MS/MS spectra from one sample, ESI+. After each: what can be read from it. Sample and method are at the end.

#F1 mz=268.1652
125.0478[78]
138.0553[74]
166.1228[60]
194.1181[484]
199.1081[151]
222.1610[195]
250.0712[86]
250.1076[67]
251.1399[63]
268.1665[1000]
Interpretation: The ion is C13H22N3O3+. (p = 0.99). It comes off at 7.4 min.
Fragment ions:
  268.1665 = precursor
  251.1399 = C13H19N2O3+
  222.1610 = C12H20N3O+
  199.1081 = C9H15N2O3+
  194.1181 = C11H16NO2+
  166.1228 = C10H16NO+
  138.0553 = C7H8NO2+
  125.0478 = C6H7NO2+•

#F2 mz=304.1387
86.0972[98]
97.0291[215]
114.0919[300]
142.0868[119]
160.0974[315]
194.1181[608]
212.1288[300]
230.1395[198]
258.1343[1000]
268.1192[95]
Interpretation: The ion is C13H22NO7+. Class: Carboxylic acids and derivatives. (p = 1.00). It comes off at 7.4 min.
Fragment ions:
  268.1192 = C13H18NO5+
  258.1343 = C12H20NO5+
  230.1395 = C11H20NO4+
  212.1288 = C11H18NO3+
  194.1181 = C11H16NO2+
  160.0974 = C7H14NO3+
  142.0868 = C7H12NO2+
  114.0919 = C6H12NO+
  97.0291 = C5H5O2+
  86.0972 = C5H12N+

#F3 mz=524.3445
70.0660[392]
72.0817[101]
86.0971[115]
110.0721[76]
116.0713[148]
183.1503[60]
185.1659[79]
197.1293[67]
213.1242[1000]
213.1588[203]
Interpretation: The ion is C26H46N5O6+. Class: Polypeptides. (p = 0.99). It comes off at 7.4 min.
Fragment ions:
  213.1242 = C10H17N2O3+
  197.1293 = C10H17N2O2+
  185.1659 = C10H21N2O+
  183.1503 = C10H19N2O+
  116.0713 = C5H10NO2+
  110.0721 = C5H8N3+
  86.0971 = C5H12N+
  72.0817 = C4H10N+
  70.0660 = C4H8N+

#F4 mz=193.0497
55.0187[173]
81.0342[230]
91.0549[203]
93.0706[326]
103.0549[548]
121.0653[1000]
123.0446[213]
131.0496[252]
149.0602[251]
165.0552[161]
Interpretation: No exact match. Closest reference: Genipin, COC(=O)C1=COC(O)C2C(CO)=CCC12 ([M+H-H2O]+ 209.0808), shifted by -16.0313 (-CH4). That gives C10H9O4+. Treat the relationship as a lead only. It comes off at 7.4 min.
Fragment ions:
  165.0552 = C9H9O3+
  149.0602 = C9H9O2+
  131.0496 = C9H7O+
  121.0653 = C8H9O+
  103.0549 = C8H7+
  93.0706 = C7H9+
  91.0549 = C7H7+
  81.0342 = C5H5O+
  55.0187 = C3H3O+

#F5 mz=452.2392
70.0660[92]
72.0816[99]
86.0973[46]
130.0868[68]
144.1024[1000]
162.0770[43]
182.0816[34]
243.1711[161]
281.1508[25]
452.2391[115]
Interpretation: The ion is C22H34N3O7+. Class: Carboxylic acids and derivatives. (p = 0.99). It comes off at 7.4 min.
Fragment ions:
  452.2391 = precursor
  243.1711 = C12H23N2O3+
  162.0770 = C6H12NO4+
  144.1024 = C7H14NO2+
  130.0868 = C6H12NO2+
  86.0973 = C5H12N+
  72.0816 = C4H10N+
  70.0660 = C4H8N+

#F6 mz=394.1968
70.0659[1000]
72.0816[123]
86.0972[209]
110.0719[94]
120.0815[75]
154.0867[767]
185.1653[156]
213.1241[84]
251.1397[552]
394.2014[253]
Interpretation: C19H28N3O6+; most likely C19H27N3O6 as [M+H]+. No structure assigned. (p = 0.99). It comes off at 7.4 min.
Fragment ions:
  394.2014 = precursor
  251.1397 = C13H19N2O3+
  213.1241 = C10H17N2O3+
  185.1653 = C10H21N2O+
  154.0867 = C8H12NO2+
  120.0815 = C8H10N+
  110.0719 = C5H8N3+
  86.0972 = C5H12N+
  72.0816 = C4H10N+
  70.0659 = C4H8N+

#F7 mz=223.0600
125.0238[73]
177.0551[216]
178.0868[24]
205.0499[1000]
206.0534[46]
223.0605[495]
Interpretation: C11H11O5+; most likely C11H10O5 as [M+H]+. No structure assigned. (p = 0.98). It comes off at 7.4 min.
Fragment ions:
  223.0605 = precursor
  205.0499 = C11H9O4+
  177.0551 = C10H9O3+
  125.0238 = C6H5O3+

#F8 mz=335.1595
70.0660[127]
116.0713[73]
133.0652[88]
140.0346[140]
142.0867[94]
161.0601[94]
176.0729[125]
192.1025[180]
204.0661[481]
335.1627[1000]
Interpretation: Ion formula probably C17H23N2O5+. Class: Carboxylic acids and derivatives. (p = 0.84). It comes off at 7.4 min.
Fragment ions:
  335.1627 = precursor
  204.0661 = C11H10NO3+
  192.1025 = C11H14NO2+
  161.0601 = C10H9O2+
  142.0867 = C7H12NO2+
  140.0346 = C6H6NO3+
  133.0652 = C9H9O+
  116.0713 = C5H10NO2+
  70.0660 = C4H8N+

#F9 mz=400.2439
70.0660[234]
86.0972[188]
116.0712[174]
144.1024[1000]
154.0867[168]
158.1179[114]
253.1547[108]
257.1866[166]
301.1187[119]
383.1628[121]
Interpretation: C19H34N3O6+; most likely C19H33N3O6 as [M+H]+. No structure assigned. (p = 0.98). It comes off at 7.4 min.
Fragment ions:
  257.1866 = C13H25N2O3+
  158.1179 = C8H16NO2+
  154.0867 = C8H12NO2+
  144.1024 = C7H14NO2+
  116.0712 = C5H10NO2+
  86.0972 = C5H12N+
  70.0660 = C4H8N+

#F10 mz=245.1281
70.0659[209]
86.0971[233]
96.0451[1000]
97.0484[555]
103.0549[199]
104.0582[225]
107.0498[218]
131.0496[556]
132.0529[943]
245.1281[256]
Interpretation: The ion is C14H17N2O2+. (p = 0.92). It comes off at 7.4 min.
Ranked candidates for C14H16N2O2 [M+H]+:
  cyclo(L-Phe-D-Pro), O=C1NC(Cc2ccccc2)C(=O)N2CCCC12, p=0.13
  N-(2-oxopiperidin-3-yl)-3-phenylprop-2-enamide, O=C(C=Cc1ccccc1)NC1CCCNC1=O, p=0.03
  none of these, p=0.84
Fragment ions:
  245.1281 = precursor
  131.0496 = C9H7O+
  107.0498 = C7H7O+
  103.0549 = C8H7+
  96.0451 = C5H6NO+
  86.0971 = C5H12N+
  70.0659 = C4H8N+

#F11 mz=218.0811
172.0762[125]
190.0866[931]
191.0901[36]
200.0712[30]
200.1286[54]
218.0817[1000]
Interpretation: The ion is C12H12NO3+. Class: Quinolines and derivatives. (p = 1.00). It comes off at 7.4 min.
Fragment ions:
  218.0817 = precursor
  190.0866 = C11H12NO2+
  172.0762 = C11H10NO+

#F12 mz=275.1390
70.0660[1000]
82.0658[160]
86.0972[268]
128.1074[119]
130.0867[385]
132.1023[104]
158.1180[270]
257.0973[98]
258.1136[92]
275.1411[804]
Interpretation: The ion is C15H19N2O3+. (p = 1.00). It comes off at 7.4 min.
Fragment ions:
  275.1411 = precursor
  258.1136 = C15H16NO3+
  132.1023 = C6H14NO2+
  130.0867 = C6H12NO2+
  128.1074 = C7H14NO+
  86.0972 = C5H12N+
  82.0658 = C5H8N+
  70.0660 = C4H8N+

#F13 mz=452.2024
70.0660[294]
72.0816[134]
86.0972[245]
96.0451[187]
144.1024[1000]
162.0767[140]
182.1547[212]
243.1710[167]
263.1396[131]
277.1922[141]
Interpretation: The ion is C21H30N3O8+. Another ion of the same compound would help confirm this. (p = 0.96). It comes off at 7.5 min.
Fragment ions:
  277.1922 = C16H25N2O2+
  263.1396 = C14H19N2O3+
  243.1710 = C12H23N2O3+
  182.1547 = C11H20NO+
  162.0767 = C6H12NO4+
  144.1024 = C7H14NO2+
  96.0451 = C5H6NO+
  86.0972 = C5H12N+
  72.0816 = C4H10N+
  70.0660 = C4H8N+

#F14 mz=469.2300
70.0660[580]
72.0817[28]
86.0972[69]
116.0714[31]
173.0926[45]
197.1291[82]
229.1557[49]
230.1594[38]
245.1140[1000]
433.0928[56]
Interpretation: C21H33N4O8+; most likely C21H32N4O8 as [M+H]+. No structure assigned. Class: Polypeptides. (p = 0.97). It comes off at 7.5 min.
Ranked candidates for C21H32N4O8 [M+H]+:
  CCC(C)C(NC(=O)C1CCC(=O)N1)C(=O)N1CCCC1C(=O)NC(CCC(=O)O)C(=O)O (in silico), p=0.14
  none of these, p=0.86
Fragment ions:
  245.1140 = C10H17N2O5+
  229.1557 = C11H21N2O3+
  197.1291 = C10H17N2O2+
  173.0926 = C7H13N2O3+
  86.0972 = C5H12N+
  70.0660 = C4H8N+

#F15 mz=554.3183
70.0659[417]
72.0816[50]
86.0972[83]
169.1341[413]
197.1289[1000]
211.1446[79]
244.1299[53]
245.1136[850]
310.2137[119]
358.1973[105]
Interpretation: C26H44N5O8+; most likely C26H43N5O8 as [M+H]+. No structure assigned. Class: Polypeptides. (p = 1.00). It comes off at 7.5 min.
Fragment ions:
  310.2137 = C16H28N3O3+
  245.1136 = C10H17N2O5+
  244.1299 = C10H18N3O4+
  211.1446 = C11H19N2O2+
  197.1289 = C10H17N2O2+
  169.1341 = C9H17N2O+
  86.0972 = C5H12N+
  72.0816 = C4H10N+
  70.0659 = C4H8N+

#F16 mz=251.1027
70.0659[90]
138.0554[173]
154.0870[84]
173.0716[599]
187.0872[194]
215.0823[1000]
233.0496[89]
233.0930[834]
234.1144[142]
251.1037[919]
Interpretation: Level 4: C12H15N2O4+. It comes off at 7.5 min.
Fragment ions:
  251.1037 = precursor
  233.0930 = C12H13N2O3+
  215.0823 = C12H11N2O2+
  187.0872 = C11H11N2O+
  173.0716 = C10H9N2O+
  154.0870 = C8H12NO2+
  138.0554 = C7H8NO2+
  70.0659 = C4H8N+

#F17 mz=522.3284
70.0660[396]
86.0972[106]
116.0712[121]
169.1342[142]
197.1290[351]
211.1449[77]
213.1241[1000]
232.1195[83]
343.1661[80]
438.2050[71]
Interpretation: C26H44N5O6+; most likely C26H43N5O6 as [M+H]+. No structure assigned. Class: Polypeptides. (p = 0.99). It comes off at 7.5 min.
Fragment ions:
  213.1241 = C10H17N2O3+
  211.1449 = C11H19N2O2+
  197.1290 = C10H17N2O2+
  169.1342 = C9H17N2O+
  116.0712 = C5H10NO2+
  86.0972 = C5H12N+
  70.0660 = C4H8N+

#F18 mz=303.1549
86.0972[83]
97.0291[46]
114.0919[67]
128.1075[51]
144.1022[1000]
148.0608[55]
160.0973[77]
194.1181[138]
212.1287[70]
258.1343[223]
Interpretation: The ion is C13H23N2O6+. (p = 0.98). It comes off at 7.5 min.
Fragment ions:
  258.1343 = C12H20NO5+
  212.1287 = C11H18NO3+
  194.1181 = C11H16NO2+
  160.0973 = C7H14NO3+
  148.0608 = C5H10NO4+
  144.1022 = C7H14NO2+
  128.1075 = C7H14NO+
  114.0919 = C6H12NO+
  97.0291 = C5H5O2+
  86.0972 = C5H12N+

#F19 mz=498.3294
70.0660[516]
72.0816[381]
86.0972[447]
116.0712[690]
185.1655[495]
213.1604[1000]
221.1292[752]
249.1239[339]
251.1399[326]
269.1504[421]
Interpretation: C24H44N5O6+; most likely C24H43N5O6 as [M+H]+. No structure assigned. Class: Polypeptides. (p = 0.95). It comes off at 7.5 min.
Fragment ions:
  269.1504 = C13H21N2O4+
  251.1399 = C13H19N2O3+
  249.1239 = C13H17N2O3+
  221.1292 = C12H17N2O2+
  213.1604 = C11H21N2O2+
  185.1655 = C10H21N2O+
  116.0712 = C5H10NO2+
  86.0972 = C5H12N+
  72.0816 = C4H10N+
  70.0660 = C4H8N+

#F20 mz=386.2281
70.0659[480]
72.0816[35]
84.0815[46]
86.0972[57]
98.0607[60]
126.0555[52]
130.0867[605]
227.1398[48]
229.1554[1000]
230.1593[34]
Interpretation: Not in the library, but it fragments like diprotin A (CCC(C)C(N)C(=O)N1CCCC1C(=O)NC(C(=O)O)C(C)CC) offset by +43.9898 = +CO2. Formula C18H31N3O6, [M+H]+. Probably a carboxyl group added; the site is not known. The formula is firmer than the structure. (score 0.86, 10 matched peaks). It comes off at 7.5 min.
Fragment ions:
  229.1554 = C11H21N2O3+
  227.1398 = C11H19N2O3+
  130.0867 = C6H12NO2+
  126.0555 = C6H8NO2+
  98.0607 = C5H8NO+
  86.0972 = C5H12N+
  84.0815 = C5H10N+
  72.0816 = C4H10N+
  70.0659 = C4H8N+

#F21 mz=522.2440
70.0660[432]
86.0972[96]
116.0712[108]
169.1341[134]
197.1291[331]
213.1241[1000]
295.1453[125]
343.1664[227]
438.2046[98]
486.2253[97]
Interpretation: C25H36N3O9+; most likely C25H35N3O9 as [M+H]+. No structure assigned. Class: Carboxylic acids and derivatives. (p = 0.97). It comes off at 7.5 min.
Ranked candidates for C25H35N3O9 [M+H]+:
  O=C(CNC(Cc1ccccc1)C(=O)N1CCCC1C(=O)N1CCCC1C(=O)O)C(O)C(O)C(O)CO (in silico), p=0.16
  none of these, p=0.84
Fragment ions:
  486.2253 = C25H32N3O7+
  438.2046 = C24H28N3O5+
  343.1664 = C19H23N2O4+
  295.1453 = C18H19N2O2+
  213.1241 = C10H17N2O3+
  197.1291 = C10H17N2O2+
  169.1341 = C9H17N2O+
  116.0712 = C5H10NO2+
  86.0972 = C5H12N+
  70.0660 = C4H8N+

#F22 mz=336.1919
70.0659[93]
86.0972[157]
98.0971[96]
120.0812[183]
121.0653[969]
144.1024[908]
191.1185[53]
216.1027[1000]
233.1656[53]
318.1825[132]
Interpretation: C17H26N3O4+; most likely C17H25N3O4 as [M+H]+. No structure assigned. (p = 0.85). It comes off at 7.5 min.
Fragment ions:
  318.1825 = C17H24N3O3+
  233.1656 = C14H21N2O+
  216.1027 = C13H14NO2+
  191.1185 = C11H15N2O+
  144.1024 = C7H14NO2+
  121.0653 = C8H9O+
  120.0812 = C8H10N+
  98.0971 = C6H12N+
  86.0972 = C5H12N+
  70.0659 = C4H8N+

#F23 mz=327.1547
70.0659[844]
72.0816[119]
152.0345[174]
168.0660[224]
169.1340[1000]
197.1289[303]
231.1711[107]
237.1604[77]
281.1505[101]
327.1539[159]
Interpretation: C15H23N2O6+; most likely C15H22N2O6 as [M+H]+. No structure assigned. (p = 0.86). It comes off at 7.5 min.
Fragment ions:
  327.1539 = precursor
  281.1505 = C14H21N2O4+
  237.1604 = C13H21N2O2+
  197.1289 = C10H17N2O2+
  169.1340 = C9H17N2O+
  168.0660 = C8H10NO3+
  152.0345 = C7H6NO3+
  72.0816 = C4H10N+
  70.0659 = C4H8N+

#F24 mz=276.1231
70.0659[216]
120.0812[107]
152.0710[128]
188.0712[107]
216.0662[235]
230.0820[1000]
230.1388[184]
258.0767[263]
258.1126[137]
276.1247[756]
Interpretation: The ion is C15H18NO4+. (p = 1.00). It comes off at 7.5 min.
Fragment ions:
  276.1247 = precursor
  230.0820 = C13H12NO3+
  216.0662 = C12H10NO3+
  188.0712 = C11H10NO2+
  152.0710 = C8H10NO2+
  120.0812 = C8H10N+
  70.0659 = C4H8N+

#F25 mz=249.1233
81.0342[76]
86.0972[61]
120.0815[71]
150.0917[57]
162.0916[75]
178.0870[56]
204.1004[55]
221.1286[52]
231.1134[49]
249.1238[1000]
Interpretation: The ion is C13H17N2O3+. (p = 0.91). It comes off at 7.5 min.
Fragment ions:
  249.1238 = precursor
  231.1134 = C13H15N2O2+
  221.1286 = C12H17N2O2+
  178.0870 = C10H12NO2+
  162.0916 = C10H12NO+
  150.0917 = C9H12NO+
  120.0815 = C8H10N+
  86.0972 = C5H12N+
  81.0342 = C5H5O+

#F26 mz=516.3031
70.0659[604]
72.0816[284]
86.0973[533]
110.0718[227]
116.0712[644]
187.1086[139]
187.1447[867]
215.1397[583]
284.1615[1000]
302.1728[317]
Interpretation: C23H42N5O8+; most likely C23H41N5O8 as [M+H]+. No structure assigned. (p = 0.98). It comes off at 7.5 min.
Fragment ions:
  302.1728 = C13H24N3O5+
  284.1615 = C13H22N3O4+
  215.1397 = C10H19N2O3+
  187.1447 = C9H19N2O2+
  187.1086 = C8H15N2O3+
  116.0712 = C5H10NO2+
  110.0718 = C5H8N3+
  86.0973 = C5H12N+
  72.0816 = C4H10N+
  70.0659 = C4H8N+

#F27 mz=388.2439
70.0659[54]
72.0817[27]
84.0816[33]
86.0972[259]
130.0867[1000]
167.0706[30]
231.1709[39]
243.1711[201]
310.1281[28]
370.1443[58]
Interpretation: C18H34N3O6+; most likely C18H33N3O6 as [M+H]+. No structure assigned. Class: Carboxylic acids and derivatives. (p = 0.94). It comes off at 7.5 min.
Fragment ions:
  243.1711 = C12H23N2O3+
  130.0867 = C6H12NO2+
  86.0972 = C5H12N+
  70.0659 = C4H8N+

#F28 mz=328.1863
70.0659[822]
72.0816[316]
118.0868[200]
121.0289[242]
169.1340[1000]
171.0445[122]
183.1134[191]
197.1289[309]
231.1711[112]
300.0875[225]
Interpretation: C15H26N3O5+; most likely C15H25N3O5 as [M+H]+. No structure assigned. (p = 0.92). It comes off at 7.5 min.
Fragment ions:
  231.1711 = C11H23N2O3+
  197.1289 = C10H17N2O2+
  183.1134 = C9H15N2O2+
  171.0445 = C11H7O2+
  169.1340 = C9H17N2O+
  121.0289 = C7H5O2+
  118.0868 = C5H12NO2+
  72.0816 = C4H10N+
  70.0659 = C4H8N+

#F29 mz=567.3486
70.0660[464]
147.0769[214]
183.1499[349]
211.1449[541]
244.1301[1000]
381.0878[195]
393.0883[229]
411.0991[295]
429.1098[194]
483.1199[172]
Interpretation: C27H47N6O7+; most likely C27H46N6O7 as [M+H]+. No structure assigned. Class: Polypeptides. (p = 1.00). It comes off at 7.6 min.
Fragment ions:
  244.1301 = C10H18N3O4+
  211.1449 = C11H19N2O2+
  183.1499 = C10H19N2O+
  147.0769 = C5H11N2O3+
  70.0660 = C4H8N+

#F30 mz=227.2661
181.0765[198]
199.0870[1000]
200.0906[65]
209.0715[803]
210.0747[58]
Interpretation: No confident match or formula. It comes off at 7.6 min.

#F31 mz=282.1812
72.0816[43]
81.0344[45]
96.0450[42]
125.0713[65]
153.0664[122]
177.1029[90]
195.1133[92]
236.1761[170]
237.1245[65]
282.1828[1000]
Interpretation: C14H24N3O3+; most likely C14H23N3O3 as [M+H]+. No structure assigned. (p = 0.84). It comes off at 7.6 min.
Fragment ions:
  282.1828 = precursor
  237.1245 = C12H17N2O3+
  236.1761 = C13H22N3O+
  195.1133 = C10H15N2O2+
  177.1029 = C10H13N2O+
  153.0664 = C7H9N2O2+
  125.0713 = C6H9N2O+
  96.0450 = C5H6NO+
  81.0344 = C5H5O+
  72.0816 = C4H10N+

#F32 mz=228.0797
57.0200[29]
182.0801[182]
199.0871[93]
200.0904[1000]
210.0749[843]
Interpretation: Unassigned. It comes off at 7.6 min.

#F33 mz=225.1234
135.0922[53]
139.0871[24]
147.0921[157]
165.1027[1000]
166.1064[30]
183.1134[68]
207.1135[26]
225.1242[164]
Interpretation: The ion is C11H17N2O3+. (p = 1.00). It comes off at 7.6 min.
Fragment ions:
  225.1242 = precursor
  183.1134 = C9H15N2O2+
  165.1027 = C9H13N2O+
  147.0921 = C9H11N2+
  135.0922 = C8H11N2+

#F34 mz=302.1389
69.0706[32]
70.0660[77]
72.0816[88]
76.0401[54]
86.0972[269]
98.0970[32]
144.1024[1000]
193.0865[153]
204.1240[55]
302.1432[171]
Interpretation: Ion formula probably C17H20NO4+. (p = 0.53). It comes off at 7.6 min.
Fragment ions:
  302.1432 = precursor
  193.0865 = C11H13O3+
  144.1024 = C7H14NO2+
  86.0972 = C5H12N+
  76.0401 = C2H6NO2+
  72.0816 = C4H10N+
  70.0660 = C4H8N+

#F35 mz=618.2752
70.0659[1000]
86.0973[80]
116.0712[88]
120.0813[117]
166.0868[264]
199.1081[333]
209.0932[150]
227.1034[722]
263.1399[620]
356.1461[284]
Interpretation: C29H40N5O10+; most likely C29H39N5O10 as [M+H]+. No structure assigned. (p = 0.93). It comes off at 7.6 min.
Fragment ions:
  356.1461 = C15H22N3O7+
  263.1399 = C14H19N2O3+
  227.1034 = C10H15N2O4+
  209.0932 = C10H13N2O3+
  199.1081 = C9H15N2O3+
  166.0868 = C9H12NO2+
  120.0813 = C8H10N+
  116.0712 = C5H10NO2+
  86.0973 = C5H12N+
  70.0659 = C4H8N+

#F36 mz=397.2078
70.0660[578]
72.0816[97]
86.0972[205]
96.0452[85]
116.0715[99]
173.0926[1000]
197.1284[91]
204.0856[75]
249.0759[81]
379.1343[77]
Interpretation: C18H29N4O6+; most likely C18H28N4O6 as [M+H]+. No structure assigned. (p = 0.91). It comes off at 7.6 min.
Fragment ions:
  197.1284 = C10H17N2O2+
  173.0926 = C7H13N2O3+
  116.0715 = C5H10NO2+
  96.0452 = C5H6NO+
  86.0972 = C5H12N+
  72.0816 = C4H10N+
  70.0660 = C4H8N+

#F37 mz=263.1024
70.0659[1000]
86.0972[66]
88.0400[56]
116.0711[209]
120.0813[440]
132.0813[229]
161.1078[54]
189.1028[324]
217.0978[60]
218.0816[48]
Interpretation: C13H15N2O4+; most likely C13H14N2O4 as [M+H]+. No structure assigned. Class: Carboxylic acids and derivatives. (p = 0.82). It comes off at 7.6 min.
Fragment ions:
  218.0816 = C12H12NO3+
  217.0978 = C12H13N2O2+
  189.1028 = C11H13N2O+
  161.1078 = C10H13N2+
  132.0813 = C9H10N+
  120.0813 = C8H10N+
  116.0711 = C5H10NO2+
  88.0400 = C3H6NO2+
  70.0659 = C4H8N+

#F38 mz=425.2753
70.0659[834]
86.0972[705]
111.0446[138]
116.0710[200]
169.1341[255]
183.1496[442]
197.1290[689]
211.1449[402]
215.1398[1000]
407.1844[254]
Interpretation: C21H37N4O5+; most likely C21H36N4O5 as [M+H]+. No structure assigned. (p = 1.00). It comes off at 7.6 min.
Fragment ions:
  215.1398 = C10H19N2O3+
  211.1449 = C11H19N2O2+
  197.1290 = C10H17N2O2+
  183.1496 = C10H19N2O+
  169.1341 = C9H17N2O+
  116.0710 = C5H10NO2+
  111.0446 = C6H7O2+
  86.0972 = C5H12N+
  70.0659 = C4H8N+

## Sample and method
Source given for the study: cereal vinegar sediment (food)
Mass spectrometer: Q Exactive HF-X
Run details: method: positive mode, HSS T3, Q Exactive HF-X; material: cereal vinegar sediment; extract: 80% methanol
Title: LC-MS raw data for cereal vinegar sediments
Keywords: cereal vinegar sediment, LC-MS
Repository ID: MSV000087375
